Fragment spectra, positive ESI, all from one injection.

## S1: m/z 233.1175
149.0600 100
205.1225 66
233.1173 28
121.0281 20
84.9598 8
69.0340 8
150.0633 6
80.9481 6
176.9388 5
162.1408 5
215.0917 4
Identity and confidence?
Composition C14H17O3+; not identified further. Class: Organooxygen compounds. (p = 1.00). Elutes at 273 s.
Assigned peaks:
  69.0340: C4H5O+
  121.0281: C7H5O2+
  149.0600: C9H9O2+ (loss of C5H8O)
  205.1225: C13H17O2+ (loss of CO)
  233.1173: C14H17O3+ (precursor)

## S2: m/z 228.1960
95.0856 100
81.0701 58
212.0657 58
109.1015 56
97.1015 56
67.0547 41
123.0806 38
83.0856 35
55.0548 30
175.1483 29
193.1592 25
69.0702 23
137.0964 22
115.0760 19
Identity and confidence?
Composition C13H26NO2+; not identified further. (p = 1.00). Elutes at 275 s.
Assigned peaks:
  55.0548: C4H7+
  67.0547: C5H7+
  69.0702: C5H9+
  81.0701: C6H9+
  83.0856: C6H11+
  95.0856: C7H11+
  97.1015: C7H13+
  109.1015: C8H13+
  115.0760: C6H11O2+
  123.0806: C8H11O+
  175.1483: C13H19+ (loss of 2 H2O + NH3)
  193.1592: C13H21O+ (loss of H2O + NH3)

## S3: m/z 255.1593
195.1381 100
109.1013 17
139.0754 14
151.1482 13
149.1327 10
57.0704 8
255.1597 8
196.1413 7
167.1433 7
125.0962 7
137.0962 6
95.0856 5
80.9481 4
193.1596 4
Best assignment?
Composition C14H23O4+; not identified further. (p = 0.99). Elutes at 284 s.
Assigned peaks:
  57.0704: C4H9+
  95.0856: C7H11+
  109.1013: C8H13+
  125.0962: C8H13O+
  137.0962: C9H13O+
  139.0754: C8H11O2+
  149.1327: C11H17+
  151.1482: C11H19+
  167.1433: C11H19O+ (loss of C3H4O3)
  193.1596: C13H21O+ (loss of CH2O3)
  195.1381: C12H19O2+ (loss of C2H4O2)
  255.1597: C14H23O4+ (precursor)

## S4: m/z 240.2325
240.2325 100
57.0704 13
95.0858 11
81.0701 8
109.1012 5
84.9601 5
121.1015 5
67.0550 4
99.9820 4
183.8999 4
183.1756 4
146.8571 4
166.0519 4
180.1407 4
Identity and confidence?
Composition C15H30NO+; not identified further. (p = 0.97). Elutes at 296 s.
Assigned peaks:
  57.0704: C4H9+
  67.0550: C5H7+
  81.0701: C6H9+
  95.0858: C7H11+
  109.1012: C8H13+
  121.1015: C9H13+
  183.1756: C12H23O+ (loss of C3H7N)
  240.2325: C15H30NO+ (precursor)

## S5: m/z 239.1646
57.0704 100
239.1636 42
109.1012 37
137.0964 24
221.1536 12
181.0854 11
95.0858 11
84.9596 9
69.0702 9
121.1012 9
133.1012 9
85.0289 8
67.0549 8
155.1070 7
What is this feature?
Composition C14H23O3+; not identified further. (p = 1.00). Elutes at 298 s.
Assigned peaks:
  57.0704: C4H9+
  67.0549: C5H7+
  69.0702: C5H9+
  85.0289: C4H5O2+
  95.0858: C7H11+
  109.1012: C8H13+
  121.1012: C9H13+
  133.1012: C10H13+
  137.0964: C9H13O+
  155.1070: C9H15O2+ (loss of C5H8O)
  181.0854: C10H13O3+ (loss of C4H10)
  221.1536: C14H21O2+ (loss of H2O)
  239.1636: C14H23O3+ (precursor)

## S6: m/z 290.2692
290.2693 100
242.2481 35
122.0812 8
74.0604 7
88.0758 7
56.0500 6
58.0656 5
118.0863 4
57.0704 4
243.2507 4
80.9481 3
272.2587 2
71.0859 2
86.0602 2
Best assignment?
C16H36NO3+; most likely C16H35NO3 as [M+H]+. No structure assigned. Class: Organonitrogen compounds. (p = 0.90). Elutes at 308 s.
Candidates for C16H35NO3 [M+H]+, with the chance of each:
  N,N-bis(2-hydroxyethyl)dodecan-1-amine oxide, CCCCCCCCCCCC[N+]([O-])(CCO)CCO 49%
  other 51%
Assigned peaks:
  56.0500: C3H6N+
  57.0704: C4H9+
  58.0656: C3H8N+
  71.0859: C5H11+
  74.0604: C3H8NO+
  86.0602: C4H8NO+
  88.0758: C4H10NO+
  118.0863: C5H12NO2+
  122.0812: C4H12NO3+
  242.2481: C15H32NO+ (loss of CH4O2)
  272.2587: C16H34NO2+ (loss of H2O)
  290.2693: C16H36NO3+ (precursor)

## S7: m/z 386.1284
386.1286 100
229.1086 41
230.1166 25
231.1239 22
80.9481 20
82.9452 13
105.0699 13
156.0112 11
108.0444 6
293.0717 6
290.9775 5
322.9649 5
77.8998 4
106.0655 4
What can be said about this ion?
C18H20N5O3S+; most likely C18H19N5O3S as [M+H]+. No structure assigned. (p = 0.92). Elutes at 308 s.
Assigned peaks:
  105.0699: C8H9+
  106.0655: C7H8N+
  108.0444: C6H6NO+
  156.0112: C6H6NO2S+
  229.1086: C12H13N4O+
  230.1166: C12H14N4O+•
  231.1239: C12H15N4O+
  293.0717: C12H13N4O3S+ (loss of C6H7N)
  386.1286: C18H20N5O3S+ (precursor)

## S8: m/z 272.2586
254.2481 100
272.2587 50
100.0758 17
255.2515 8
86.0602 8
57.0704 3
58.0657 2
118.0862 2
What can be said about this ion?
C16H34NO2+; most likely C16H33NO2 as [M+H]+. No structure assigned. (p = 0.81). Elutes at 312 s.
Candidates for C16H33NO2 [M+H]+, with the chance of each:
  CCCCCCCCCCCCN1CCOC(O)C1 (in silico) 11%
  other 89%
Assigned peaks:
  86.0602: C4H8NO+
  100.0758: C5H10NO+
  254.2481: C16H32NO+ (loss of H2O)
  272.2587: C16H34NO2+ (precursor)

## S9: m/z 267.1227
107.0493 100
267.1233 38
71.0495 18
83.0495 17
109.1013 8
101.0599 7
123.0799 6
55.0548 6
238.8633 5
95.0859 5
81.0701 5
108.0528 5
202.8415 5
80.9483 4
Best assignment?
Composition C14H19O5+; not identified further. (p = 0.99). Elutes at 316 s.
Assigned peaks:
  55.0548: C4H7+
  71.0495: C4H7O+
  81.0701: C6H9+
  83.0495: C5H7O+
  95.0859: C7H11+
  101.0599: C5H9O2+
  107.0493: C7H7O+
  109.1013: C8H13+
  123.0799: C8H11O+
  267.1233: C14H19O5+ (precursor)

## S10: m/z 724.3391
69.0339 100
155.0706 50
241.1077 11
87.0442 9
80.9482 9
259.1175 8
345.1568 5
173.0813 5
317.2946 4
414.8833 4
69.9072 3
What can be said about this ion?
C32H54NO17+; most likely C32H50O17 as [M+NH4]+. No structure assigned. Class: Carboxylic acids and derivatives. (p = 0.94). Elutes at 321 s.
Candidates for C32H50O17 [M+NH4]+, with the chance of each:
  CC(O)CC(=O)OC(C)CC(=O)OC(C)CC(=O)OC(C)CC(=O)OC(C)CC(=O)OC(C)CC(=O)OC(C)CC(=O)OC(C)CC(=O)O (in silico) 23%
  other 77%
Assigned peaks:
  69.0339: C4H5O+
  87.0442: C4H7O2+
  155.0706: C8H11O3+
  173.0813: C8H13O4+
  241.1077: C12H17O5+
  259.1175: C12H19O6+

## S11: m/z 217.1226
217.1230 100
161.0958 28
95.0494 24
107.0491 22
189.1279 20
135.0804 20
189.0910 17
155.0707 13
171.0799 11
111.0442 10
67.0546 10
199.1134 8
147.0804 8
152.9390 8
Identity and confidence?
Composition C14H17O2+; not identified further. (p = 0.99). Elutes at 328 s.
Assigned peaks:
  67.0546: C5H7+
  95.0494: C6H7O+
  107.0491: C7H7O+
  111.0442: C6H7O2+
  135.0804: C9H11O+ (loss of C5H6O)
  147.0804: C10H11O+ (loss of C4H6O)
  161.0958: C11H13O+ (loss of C3H4O)
  171.0799: C12H11O+ (loss of C2H6O)
  189.0910: C12H13O2+ (loss of C2H4)
  189.1279: C13H17O+ (loss of CO)
  217.1230: C14H17O2+ (precursor)

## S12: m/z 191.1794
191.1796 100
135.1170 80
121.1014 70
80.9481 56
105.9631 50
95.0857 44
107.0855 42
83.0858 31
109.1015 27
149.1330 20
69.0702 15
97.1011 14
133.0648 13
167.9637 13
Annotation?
Composition C14H23+; not identified further. (p = 1.00). Elutes at 330 s.
Assigned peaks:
  69.0702: C5H9+
  83.0858: C6H11+
  95.0857: C7H11+ (loss of C7H12)
  97.1011: C7H13+ (loss of C7H10)
  107.0855: C8H11+ (loss of C6H12)
  109.1015: C8H13+ (loss of C6H10)
  121.1014: C9H13+ (loss of C5H10)
  135.1170: C10H15+ (loss of C4H8)
  149.1330: C11H17+ (loss of C3H6)
  191.1796: C14H23+ (precursor)

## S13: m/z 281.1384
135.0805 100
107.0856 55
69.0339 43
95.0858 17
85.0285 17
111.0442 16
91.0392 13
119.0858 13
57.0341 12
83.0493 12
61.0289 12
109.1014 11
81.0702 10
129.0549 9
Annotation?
Composition C15H21O5+; not identified further. (p = 1.00). Elutes at 331 s.
Candidates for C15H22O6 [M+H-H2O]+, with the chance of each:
  Cc1ccc(C2OC(CO)C(O)C(C(O)CO)O2)cc1C 27%
  Cc1ccc(C2OCC(O)C(C(O)C(O)CO)O2)cc1C 9%
  Cc1ccc(C2OCC(O)C(C(O)C(O)CO)O2)c(C)c1 7%
  other 57%
Assigned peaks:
  57.0341: C3H5O+
  61.0289: C2H5O2+
  69.0339: C4H5O+
  81.0702: C6H9+
  83.0493: C5H7O+
  85.0285: C4H5O2+
  91.0392: C3H7O3+
  95.0858: C7H11+
  107.0856: C8H11+
  109.1014: C8H13+
  111.0442: C6H7O2+
  119.0858: C9H11+
  129.0549: C6H9O3+
  135.0805: C9H11O+

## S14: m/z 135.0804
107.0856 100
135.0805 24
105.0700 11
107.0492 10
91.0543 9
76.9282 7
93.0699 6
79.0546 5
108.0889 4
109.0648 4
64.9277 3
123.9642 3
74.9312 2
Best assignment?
Composition C9H11O+; not identified further. Class: Benzene and substituted derivatives. (p = 1.00) Possibly an in-source product of S11. Elutes at 332 s.
Assigned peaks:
  79.0546: C6H7+ (loss of C3H4O)
  91.0543: C7H7+ (loss of C2H4O)
  93.0699: C7H9+ (loss of C2H2O)
  105.0700: C8H9+ (loss of CH2O)
  107.0492: C7H7O+ (loss of C2H4)
  107.0856: C8H11+ (loss of CO)
  135.0805: C9H11O+ (precursor)

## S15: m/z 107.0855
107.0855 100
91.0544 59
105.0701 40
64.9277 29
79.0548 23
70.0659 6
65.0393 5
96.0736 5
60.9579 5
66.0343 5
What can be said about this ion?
Composition C8H11+; not identified further. (p = 1.00). Elutes at 332 s.
Candidates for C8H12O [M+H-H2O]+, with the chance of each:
  2,5-dimethylcyclohexa-2,4-dien-1-ol, CC1=CC=C(C)C(O)C1 7%
  1,5-dimethylcyclohexa-2,4-dien-1-ol, CC1=CC=CC(C)(O)C1 6%
  1,4-dimethylcyclohexa-2,4-dien-1-ol, CC1=CCC(C)(O)C=C1 5%
  other 82%
Assigned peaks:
  65.0393: C5H5+ (loss of C3H6)
  79.0548: C6H7+ (loss of C2H4)
  91.0544: C7H7+ (loss of CH4)
  107.0855: C8H11+ (precursor)

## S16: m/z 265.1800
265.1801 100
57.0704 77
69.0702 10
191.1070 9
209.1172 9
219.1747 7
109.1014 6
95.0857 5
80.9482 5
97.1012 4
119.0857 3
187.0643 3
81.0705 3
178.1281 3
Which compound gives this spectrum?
Composition C16H25O3+; not identified further. (p = 1.00). Elutes at 336 s.
Assigned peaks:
  57.0704: C4H9+
  69.0702: C5H9+
  81.0705: C6H9+
  95.0857: C7H11+
  97.1012: C7H13+
  109.1014: C8H13+
  119.0857: C9H11+
  191.1070: C12H15O2+ (loss of C4H10O)
  209.1172: C12H17O3+ (loss of C4H8)
  219.1747: C15H23O+ (loss of CH2O2)
  265.1801: C16H25O3+ (precursor)

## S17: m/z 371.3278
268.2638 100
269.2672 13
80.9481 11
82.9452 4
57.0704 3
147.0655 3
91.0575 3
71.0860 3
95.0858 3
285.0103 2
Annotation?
Composition C21H43N2O3+; not identified further. (p = 1.00). Elutes at 337 s.
Assigned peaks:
  268.2638: C17H34NO+

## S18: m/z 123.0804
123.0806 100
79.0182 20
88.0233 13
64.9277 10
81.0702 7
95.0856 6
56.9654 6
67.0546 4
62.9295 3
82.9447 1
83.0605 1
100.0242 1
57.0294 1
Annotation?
C8H11O+; most likely C8H10O as [M+H]+. No structure assigned. (p = 0.94). Elutes at 371 s.
Assigned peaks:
  67.0546: C5H7+ (loss of C3H4O)
  79.0182: C5H3O+ (loss of C3H8)
  81.0702: C6H9+ (loss of C2H2O)
  95.0856: C7H11+ (loss of CO)
  123.0806: C8H11O+ (precursor)

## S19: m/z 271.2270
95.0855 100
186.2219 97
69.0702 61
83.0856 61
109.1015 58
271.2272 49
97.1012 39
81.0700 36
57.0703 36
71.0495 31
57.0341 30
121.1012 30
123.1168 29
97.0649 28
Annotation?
Composition C16H31O3+; not identified further. (p = 0.96). Elutes at 379 s.
Assigned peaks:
  57.0341: C3H5O+
  57.0703: C4H9+
  69.0702: C5H9+
  71.0495: C4H7O+
  81.0700: C6H9+
  83.0856: C6H11+
  95.0855: C7H11+
  97.0649: C6H9O+
  97.1012: C7H13+
  109.1015: C8H13+
  121.1012: C9H13+
  123.1168: C9H15+
  271.2272: C16H31O3+ (precursor)

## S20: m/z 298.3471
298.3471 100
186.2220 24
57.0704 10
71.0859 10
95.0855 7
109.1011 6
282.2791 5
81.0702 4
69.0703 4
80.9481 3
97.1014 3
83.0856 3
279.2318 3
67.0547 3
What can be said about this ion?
Composition C20H44N+; not identified further. Class: Organonitrogen compounds. (p = 0.95). Elutes at 385 s.
Assigned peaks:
  57.0704: C4H9+
  69.0703: C5H9+
  71.0859: C5H11+
  83.0856: C6H11+
  97.1014: C7H13+
  186.2220: C12H28N+
  298.3471: C20H44N+ (precursor)

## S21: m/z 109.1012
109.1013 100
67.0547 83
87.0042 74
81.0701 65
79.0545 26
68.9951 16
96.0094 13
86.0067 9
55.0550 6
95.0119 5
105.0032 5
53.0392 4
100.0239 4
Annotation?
Composition C8H13+; not identified further. (p = 1.00). Elutes at 388 s.
Assigned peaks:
  53.0392: C4H5+ (loss of C4H8)
  55.0550: C4H7+ (loss of C4H6)
  67.0547: C5H7+ (loss of C3H6)
  79.0545: C6H7+ (loss of C2H6)
  81.0701: C6H9+ (loss of C2H4)
  109.1013: C8H13+ (precursor)

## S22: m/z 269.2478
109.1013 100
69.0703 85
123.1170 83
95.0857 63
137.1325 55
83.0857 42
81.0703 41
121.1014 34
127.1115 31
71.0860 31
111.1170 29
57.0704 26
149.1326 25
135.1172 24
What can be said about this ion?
C17H33O2+; most likely C17H32O2 as [M+H]+. No structure assigned. (p = 0.85). Elutes at 393 s.
Candidates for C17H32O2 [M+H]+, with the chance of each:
  CC(O)CC1C(C)(O)CCC2C(C)(C)CCCC21C 16%
  other 84%
Assigned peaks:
  57.0704: C4H9+
  69.0703: C5H9+
  71.0860: C5H11+
  81.0703: C6H9+
  83.0857: C6H11+
  95.0857: C7H11+
  109.1013: C8H13+
  111.1170: C8H15+
  121.1014: C9H13+
  123.1170: C9H15+
  127.1115: C8H15O+
  135.1172: C10H15+
  137.1325: C10H17+

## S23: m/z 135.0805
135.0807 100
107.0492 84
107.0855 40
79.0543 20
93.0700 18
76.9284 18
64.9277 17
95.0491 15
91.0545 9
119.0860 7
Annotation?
Composition C9H11O+; not identified further. (p = 1.00). Elutes at 417 s.
Assigned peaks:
  79.0543: C6H7+ (loss of C3H4O)
  91.0545: C7H7+ (loss of C2H4O)
  93.0700: C7H9+ (loss of C2H2O)
  95.0491: C6H7O+ (loss of C3H4)
  107.0492: C7H7O+ (loss of C2H4)
  107.0855: C8H11+ (loss of CO)
  135.0807: C9H11O+ (precursor)

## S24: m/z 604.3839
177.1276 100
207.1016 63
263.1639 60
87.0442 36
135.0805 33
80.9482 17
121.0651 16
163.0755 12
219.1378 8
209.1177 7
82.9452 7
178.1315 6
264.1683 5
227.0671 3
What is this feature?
[M+NH4]+ of C34H50O8: Cc1cc(CCC(=O)OCCOCCOCCOC(=O)CCc2cc(C)c(O)c(C(C)(C)C)c2)cc(C(C)(C)C)c1O, or an isomer much like it. Class: Benzene and substituted derivatives. (p = 0.92). Elutes at 431 s.
Candidates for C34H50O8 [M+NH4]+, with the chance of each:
  Cc1cc(CCC(=O)OCCOCCOCCOC(=O)CCc2cc(C)c(O)c(C(C)(C)C)c2)cc(C(C)(C)C)c1O 42%
  other 58%
Assigned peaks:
  87.0442: C4H7O2+
  121.0651: C8H9O+
  135.0805: C9H11O+
  163.0755: C10H11O2+
  177.1276: C12H17O+
  207.1016: C12H15O3+
  209.1177: C12H17O3+
  219.1378: C14H19O2+
  263.1639: C16H23O3+

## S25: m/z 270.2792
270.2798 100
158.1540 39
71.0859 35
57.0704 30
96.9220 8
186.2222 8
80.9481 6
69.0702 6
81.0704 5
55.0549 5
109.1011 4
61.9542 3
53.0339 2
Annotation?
C17H36NO+; most likely C17H35NO as [M+H]+. No structure assigned. (p = 0.94). Elutes at 465 s.
Candidates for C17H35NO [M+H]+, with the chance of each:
  N,N-bis(2-ethylhexyl)formamide, CCCCC(CC)CN(C=O)CC(CC)CCCC 28%
  N,N-dioctylformamide, CCCCCCCCN(C=O)CCCCCCCC 6%
  N-octylnonanamide, CCCCCCCCNC(=O)CCCCCCCC 4%
  other 62%
Assigned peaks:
  55.0549: C4H7+
  57.0704: C4H9+
  69.0702: C5H9+
  71.0859: C5H11+
  81.0704: C6H9+
  109.1011: C8H13+
  158.1540: C9H20NO+
  186.2222: C12H28N+ (loss of C5H8O)
  270.2798: C17H36NO+ (precursor)

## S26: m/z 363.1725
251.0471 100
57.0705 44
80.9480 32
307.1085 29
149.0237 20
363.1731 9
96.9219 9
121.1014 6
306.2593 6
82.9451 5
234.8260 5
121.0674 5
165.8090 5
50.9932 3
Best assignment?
C20H28O4P+; most likely C20H27O4P as [M+H]+. No structure assigned. Class: Organic phosphoric acids and derivatives. (p = 0.91). Elutes at 466 s.
Candidates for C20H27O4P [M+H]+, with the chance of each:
  bis(4-tert-butylphenyl) hydrogen phosphate, CC(C)(C)c1ccc(OP(=O)(O)Oc2ccc(C(C)(C)C)cc2)cc1 46%
  bis(2-tert-butylphenyl) hydrogen phosphate, CC(C)(C)c1ccccc1OP(=O)(O)Oc1ccccc1C(C)(C)C 5%
  other 49%
Assigned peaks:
  57.0705: C4H9+
  121.1014: C9H13+
  251.0471: C12H12O4P+
  363.1731: C20H28O4P+ (precursor)

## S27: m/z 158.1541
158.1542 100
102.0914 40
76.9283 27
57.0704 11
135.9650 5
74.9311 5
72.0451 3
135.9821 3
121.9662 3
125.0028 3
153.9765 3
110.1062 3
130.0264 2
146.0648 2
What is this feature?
C9H20NO+; most likely C9H19NO as [M+H]+. No structure assigned. (p = 0.95). Elutes at 475 s.
Candidates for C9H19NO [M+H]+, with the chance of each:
  N,N-dibutylformamide, CCCCN(C=O)CCCC 36%
  N-tert-butyl-2,2-dimethylpropanamide, CC(C)(C)NC(=O)C(C)(C)C 9%
  other 55%
Assigned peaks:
  57.0704: C4H9+
  72.0451: C3H6NO+ (loss of C6H14)
  102.0914: C5H12NO+ (loss of C4H8)
  158.1542: C9H20NO+ (precursor)

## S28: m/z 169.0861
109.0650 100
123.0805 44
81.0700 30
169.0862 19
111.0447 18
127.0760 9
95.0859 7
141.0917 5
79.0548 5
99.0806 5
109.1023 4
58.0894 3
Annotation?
C9H13O3+; most likely C9H12O3 as [M+H]+. No structure assigned. (p = 0.83). Elutes at 488 s.
Candidates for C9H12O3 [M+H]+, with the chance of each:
  3-methyl-2-(3-oxobutyl)-2H-furan-5-one, CC(=O)CCC1OC(=O)C=C1C 14%
  3,5-dimethyl-5-(2-oxopropyl)furan-2-one, CC(=O)CC1(C)C=C(C)C(=O)O1 14%
  CC(=O)CCC1=C(C)COC1=O (in silico) 5%
  other 67%
Assigned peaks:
  79.0548: C6H7+ (loss of C3H6O3)
  81.0700: C6H9+ (loss of C3H4O3)
  95.0859: C7H11+ (loss of C2H2O3)
  99.0806: C6H11O+ (loss of C3H2O2)
  109.0650: C7H9O+ (loss of C2H4O2)
  111.0447: C6H7O2+ (loss of C3H6O)
  123.0805: C8H11O+ (loss of CH2O2)
  127.0760: C7H11O2+ (loss of C2H2O)
  141.0917: C8H13O2+ (loss of CO)
  169.0862: C9H13O3+ (precursor)

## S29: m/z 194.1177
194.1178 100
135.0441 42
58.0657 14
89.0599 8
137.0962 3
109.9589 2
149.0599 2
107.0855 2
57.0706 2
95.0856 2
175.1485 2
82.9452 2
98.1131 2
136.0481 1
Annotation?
Composition C11H16NO2+; not identified further. (p = 1.00). Elutes at 490 s.
Candidates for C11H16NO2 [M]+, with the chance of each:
  (4-carboxyphenyl)methyl-trimethylazanium, C[N+](C)(C)Cc1ccc(C(=O)O)cc1 15%
  other 85%
Assigned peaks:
  58.0657: C3H8N+
  135.0441: C8H7O2+ (loss of C3H9N)
  137.0962: C9H13O+ (loss of C2H3NO)
  149.0599: C9H9O2+ (loss of C2H7N)
  194.1178: C11H16NO2+ (precursor)

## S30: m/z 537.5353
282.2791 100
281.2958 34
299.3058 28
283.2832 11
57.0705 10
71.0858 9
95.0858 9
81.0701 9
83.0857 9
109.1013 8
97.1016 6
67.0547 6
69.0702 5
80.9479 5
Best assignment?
C34H69N2O2+; most likely C34H68N2O2 as [M+H]+. No structure assigned. Class: Fatty Acyls. (p = 0.93). Elutes at 502 s.
Candidates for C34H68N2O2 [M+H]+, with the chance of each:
  N-[2-(hexadecanoylamino)ethyl]hexadecanamide, CCCCCCCCCCCCCCCC(=O)NCCNC(=O)CCCCCCCCCCCCCCC 40%
  2-hexyl-N-[2-(2-hexyldecanoylamino)ethyl]decanamide, CCCCCCCCC(CCCCCC)C(=O)NCCNC(=O)C(CCCCCC)CCCCCCCC 4%
  other 56%
Assigned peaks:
  57.0705: C4H9+
  67.0547: C5H7+
  69.0702: C5H9+
  71.0858: C5H11+
  81.0701: C6H9+
  83.0857: C6H11+
  95.0858: C7H11+
  97.1016: C7H13+
  109.1013: C8H13+
  281.2958: C18H37N2+
  282.2791: C18H36NO+
  299.3058: C18H39N2O+

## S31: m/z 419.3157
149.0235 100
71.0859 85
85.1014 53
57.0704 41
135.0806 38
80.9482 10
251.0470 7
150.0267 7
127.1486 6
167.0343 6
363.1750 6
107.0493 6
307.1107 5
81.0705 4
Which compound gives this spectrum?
The ion is best explained as C26H43O4+. Elutes at 505 s.
Assigned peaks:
  57.0704: C4H9+
  71.0859: C5H11+
  81.0705: C6H9+
  85.1014: C6H13+
  107.0493: C7H7O+
  127.1486: C9H19+
  135.0806: C9H11O+
  149.0235: C8H5O3+
  167.0343: C8H7O4+

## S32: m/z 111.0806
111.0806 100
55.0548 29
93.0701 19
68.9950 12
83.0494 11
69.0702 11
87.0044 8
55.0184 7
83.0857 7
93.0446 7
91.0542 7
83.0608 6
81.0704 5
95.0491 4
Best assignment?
Composition C7H11O+; not identified further. (p = 0.99). Elutes at 517 s.
Assigned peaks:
  55.0184: C3H3O+ (loss of C4H8)
  55.0548: C4H7+ (loss of C3H4O)
  69.0702: C5H9+ (loss of C2H2O)
  81.0704: C6H9+ (loss of CH2O)
  83.0494: C5H7O+ (loss of C2H4)
  83.0857: C6H11+ (loss of CO)
  93.0701: C7H9+ (loss of H2O)
  95.0491: C6H7O+ (loss of CH4)
  111.0806: C7H11O+ (precursor)

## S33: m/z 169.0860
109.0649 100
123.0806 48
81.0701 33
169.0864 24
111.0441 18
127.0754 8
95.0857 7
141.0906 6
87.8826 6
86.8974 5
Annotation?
C9H13O3+; most likely C9H12O3 as [M+H]+. No structure assigned. (p = 0.82). Elutes at 520 s.
Candidates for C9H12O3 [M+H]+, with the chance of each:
  3-methyl-2-(3-oxobutyl)-2H-furan-5-one, CC(=O)CCC1OC(=O)C=C1C 14%
  3,5-dimethyl-5-(2-oxopropyl)furan-2-one, CC(=O)CC1(C)C=C(C)C(=O)O1 14%
  CC(=O)CCC1=C(C)COC1=O (in silico) 5%
  other 67%
Assigned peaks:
  81.0701: C6H9+ (loss of C3H4O3)
  95.0857: C7H11+ (loss of C2H2O3)
  109.0649: C7H9O+ (loss of C2H4O2)
  111.0441: C6H7O2+ (loss of C3H6O)
  123.0806: C8H11O+ (loss of CH2O2)
  127.0754: C7H11O2+ (loss of C2H2O)
  141.0906: C8H13O2+ (loss of CO)
  169.0864: C9H13O3+ (precursor)

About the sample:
MS platform: Q Exactive
Sample: run type: medium control
Dataset: Cheese culture extracts 20190516
Repository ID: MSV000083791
